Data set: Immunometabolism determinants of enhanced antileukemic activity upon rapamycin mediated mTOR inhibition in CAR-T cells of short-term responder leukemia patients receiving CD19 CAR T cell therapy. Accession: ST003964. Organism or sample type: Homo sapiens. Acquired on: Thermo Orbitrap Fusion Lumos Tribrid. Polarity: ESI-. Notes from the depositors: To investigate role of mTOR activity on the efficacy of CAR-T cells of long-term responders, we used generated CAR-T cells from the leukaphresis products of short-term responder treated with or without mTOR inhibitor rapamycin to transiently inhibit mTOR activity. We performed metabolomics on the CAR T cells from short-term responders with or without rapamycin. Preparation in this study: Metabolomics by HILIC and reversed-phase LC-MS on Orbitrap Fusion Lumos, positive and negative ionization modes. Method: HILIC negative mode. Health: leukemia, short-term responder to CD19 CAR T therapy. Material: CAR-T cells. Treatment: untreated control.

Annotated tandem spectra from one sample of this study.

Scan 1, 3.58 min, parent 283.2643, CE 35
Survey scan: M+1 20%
1. mz:283.264 int:100 "C18H35O2- (precursor)"
2. mz:59.014 int:2 "C2H3O2-"
3. mz:61.988 int:1
4. mz:57.034 int:1 "C3H5O-"
Interpretation: The ion is C18H35O2-. Estimated probability 1.00.

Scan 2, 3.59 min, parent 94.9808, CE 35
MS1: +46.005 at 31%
1. mz:79.957 int:100
2. mz:94.980 int:98 "CH3O3S- (precursor)"
3. mz:76.970 int:88 "CHO2S- (H2O lost)"
4. mz:67.030 int:16
5. mz:50.003 int:3
6. mz:59.967 int:3
7. mz:41.998 int:3
8. mz:40.019 int:3
9. mz:68.014 int:3
Interpretation: The ion is CH3O3S-. Possibly formed in the source. Estimated probability 0.94.

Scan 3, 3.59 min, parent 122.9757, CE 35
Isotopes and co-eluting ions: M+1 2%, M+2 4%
1. mz:79.957 int:100
2. mz:94.981 int:19 "CH3O3S- (CO lost)"
3. mz:122.975 int:11 "C2H3O4S- (precursor)"
4. mz:64.970 int:3
Interpretation: Likely formula C2H4O4S ([M-H]-, ion C2H3O4S-). Estimated probability 1.00.
Possible structures for C2H4O4S [M-H]- (probability): Sulfoacetaldehyde, O=CCS(=O)(=O)O (0.48); oxirane-2-sulfonic acid, O=S(=O)(O)C1CO1 (0.04); other (0.48)

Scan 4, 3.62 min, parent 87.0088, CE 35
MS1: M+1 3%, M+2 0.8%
1. mz:41.003 int:100 "C2HO- (CH2O2 lost)"
2. mz:87.008 int:44 "C3H3O3- (precursor)"
3. mz:59.014 int:5 "C2H3O2- (CO lost)"
4. mz:44.998 int:3
5. mz:41.998 int:2
Interpretation: The ion is C3H3O3-. Estimated probability 1.00.

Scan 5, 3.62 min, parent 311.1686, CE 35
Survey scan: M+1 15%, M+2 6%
1. mz:183.012 int:100 "C8H7O3S-"
2. mz:311.168 int:80 "C17H27O3S- (precursor)"
3. mz:184.019 int:16 "C8H8O3S-•"
4. mz:197.027 int:10 "C9H9O3S-"
5. mz:170.004 int:5
6. mz:198.035 int:4
7. mz:79.957 int:3
Interpretation: Likely formula C17H28O3S ([M-H]-, ion C17H27O3S-). Estimated probability 0.99.
Possible structures for C17H28O3S [M-H]- (probability): 4-undecan-3-ylbenzenesulfonic acid, CCCCCCCCC(CC)c1ccc(S(=O)(=O)O)cc1 (0.13); 4-undecan-6-ylbenzenesulfonic acid, CCCCCC(CCCCC)c1ccc(S(=O)(=O)O)cc1 (0.11); C11-LAS, CCCCCCC(CCCC)c1ccc(S(=O)(=O)O)cc1 (0.07); 4-undecan-2-ylbenzenesulfonic acid, CCCCCCCCCC(C)c1ccc(S(=O)(=O)O)cc1 (0.07); other (0.62)
